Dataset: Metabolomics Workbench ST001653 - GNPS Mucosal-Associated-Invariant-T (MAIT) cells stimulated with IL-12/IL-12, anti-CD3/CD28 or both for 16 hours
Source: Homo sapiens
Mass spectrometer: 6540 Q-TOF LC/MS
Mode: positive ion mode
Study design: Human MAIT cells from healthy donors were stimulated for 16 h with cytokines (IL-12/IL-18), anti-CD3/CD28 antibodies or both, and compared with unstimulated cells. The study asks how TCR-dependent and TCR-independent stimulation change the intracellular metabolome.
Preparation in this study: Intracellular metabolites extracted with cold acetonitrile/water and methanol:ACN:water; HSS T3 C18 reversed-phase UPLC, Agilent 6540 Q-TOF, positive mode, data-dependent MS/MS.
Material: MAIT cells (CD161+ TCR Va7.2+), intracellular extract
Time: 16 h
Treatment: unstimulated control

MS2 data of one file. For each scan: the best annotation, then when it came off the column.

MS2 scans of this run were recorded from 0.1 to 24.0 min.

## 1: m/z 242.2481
62.0601 | 100 C2H8NO+; 63.0624 | 6; 71.0859 | 88 C5H11+; 83.0857 | 6 C6H11+; 85.1014 | 23 C6H13+; 224.2352 | 6.
Call: Ion formula C15H32NO+; adduct and structure open. RT = 1018 s.
Possible structures for C15H31NO [M+H]+ (probability): 2-(tridec-1-enylamino)ethanol, CCCCCCCCCCCC=CNCCO (0.13); not listed (0.87)

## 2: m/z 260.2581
62.0596 | 6 C2H8NO+; 63.0565 | 30; 69.0699 | 100 C5H9+; 69.8807 | 5; 70.0742 | 16; 74.0603 | 32 C3H8NO+; 77.0371 | 51; 77.0623 | 7; 82.9430 | 17; 84.9598 | 20; 97.1011 | 46 C7H13+; 242.2466 | 84 C15H32NO+; 242.7435 | 6; 243.2491 | 21; 260.2601 | 37 C15H34NO2+ precursor.
Call: Likely formula C15H33NO2 ([M+H]+, ion C15H34NO2+). RT = 885 s

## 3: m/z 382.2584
70.0645 | 4 C4H8N+; 71.0678 | 10; 82.9443 | 7; 85.0282 | 10 C4H5O2+; 88.0756 | 100 C4H10NO+; 89.0769 | 7; 93.0695 | 8 C7H9+; 102.0885 | 5; 106.0865 | 9 C4H12NO2+; 107.0878 | 4; 142.9353 | 6; 194.1514 | 5; 222.1233 | 8; 252.1316 | 8; 311.3084 | 5; 321.2057 | 14 C19H29O4+; 322.2102 | 8; 326.1934 | 8; 351.1781 | 5; 364.2191 | 5; 364.2509 | 6; 382.2593 | 16 C21H36NO5+ precursor.
Call: Ion formula C21H36NO5+; adduct and structure open. RT = 909 s

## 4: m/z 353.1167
69.0461 | 13; 70.0657 | 33 C4H8N+; 71.9898 | 25 C2H2NS+; 72.0814 | 19 C4H10N+; 80.9461 | 22; 91.0533 | 57 C7H7+; 92.0561 | 18; 94.0633 | 13; 96.0836 | 13; 98.0230 | 18 C4H4NO2+; 99.0259 | 19 C5H7S+; 101.0587 | 18 C5H9O2+; 101.9984 | 13; 109.9901 | 13 CH4NO3S+; 114.0368 | 29 C5H8NS+; 116.0305 | 20; 117.9955 | 30 C3H4NO2S+; 119.9914 | 17; 128.0513 | 32; 136.0732 | 64; 144.0285 | 100 C5H6NO4+; 145.0447 | 19; 146.0651 | 16; 154.0321 | 39 C7H8NOS+; 160.0415 | 48; 164.0530 | 28 C9H10NS+; 172.0437 | 93; 173.0445 | 20; 174.0560 | 36; 189.0673 | 29; 192.8684 | 14; 200.0374 | 89 C8H10NO3S+; 217.0643 | 26 C8H13N2O3S+; 236.0360 | 15; 265.1175 | 13 C13H17N2O4+; 309.1232 | 19.
Call: Likely formula C16H20N2O5S ([M+H]+, ion C16H21N2O5S+). RT = 626 s.
Possible structures for C16H20N2O5S [M+H]+ (probability): Benzylpenicilloic acid, CC1(C)SC(C(NC(=O)Cc2ccccc2)C(=O)O)NC1C(=O)O (0.33); CC1(C)C(C(=O)O)N2C(=O)C(NC(=O)Cc3ccccc3)C2[SH]1O (0.14); not listed (0.53)

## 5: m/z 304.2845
69.0692 | 10 C5H9+; 70.0656 | 28 C4H8N+; 74.0606 | 15 C3H8NO+; 83.0854 | 36 C6H11+; 88.0764 | 16 C4H10NO+; 88.9745 | 6; 97.0992 | 30; 99.0451 | 20; 106.0856 | 100 C4H12NO2+; 109.0984 | 7; 118.0858 | 10 C5H12NO2+; 119.0881 | 12; 136.0059 | 19; 136.0602 | 15; 159.8804 | 5; 168.9873 | 17; 175.0878 | 15; 193.0843 | 6; 195.8795 | 4; 198.0572 | 5; 201.8564 | 8; 207.1353 | 12; 275.1257 | 7; 275.3106 | 7; 286.2731 | 71 C17H36NO2+; 288.2783 | 15; 289.1753 | 7; 304.2858 | 32 C17H38NO3+ precursor.
Call: Ion formula C17H38NO3+; adduct and structure open. RT = 934 s

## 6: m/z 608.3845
60.0436 | 25; 73.0287 | 21 C3H5O2+; 73.0660 | 9; 86.0958 | 24; 87.0434 | 39 C4H7O2+; 89.0593 | 65 C4H9O2+; 90.0605 | 4; 91.0743 | 12; 131.0713 | 23; 133.0849 | 100 C6H13O3+; 177.1125 | 47 C8H17O4+; 219.1238 | 9 C10H19O5+; 265.1593 | 9 C19H21O+; 274.1131 | 13 C8H20NO9+; 283.1700 | 5 C19H23O2+; 290.1632 | 20; 309.1856 | 14 C21H25O2+; 353.6686 | 5; 413.9772 | 17; 441.2725 | 8; 442.2716 | 10; 459.2715 | 4; 464.9424 | 13; 496.8515 | 8; 503.9374 | 15; 504.0795 | 10; 521.3469 | 12; 527.6581 | 7; 530.2977 | 10; 536.7897 | 9; 545.7510 | 8; 554.6292 | 5; 563.8677 | 6; 591.3546 | 24; 592.3618 | 48; 608.3835 | 5 C26H58NO14+ precursor.
Call: Ion formula C26H58NO14+; adduct and structure open. RT = 716 s

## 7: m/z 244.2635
62.0601 | 55 C2H8NO+; 63.0625 | 3; 71.0855 | 31 C5H11+; 85.1012 | 9 C6H13+; 226.2522 | 22 C15H32N+; 227.2561 | 2; 244.2634 | 100 C15H34NO+ precursor.
Call: Likely formula C15H33NO ([M+H]+, ion C15H34NO+). RT = 1034 s.
Possible structures for C15H33NO [M+H]+ (probability): 2-(tridecan-2-ylamino)ethanol, CCCCCCCCCCCC(C)NCCO (0.14); not listed (0.86)
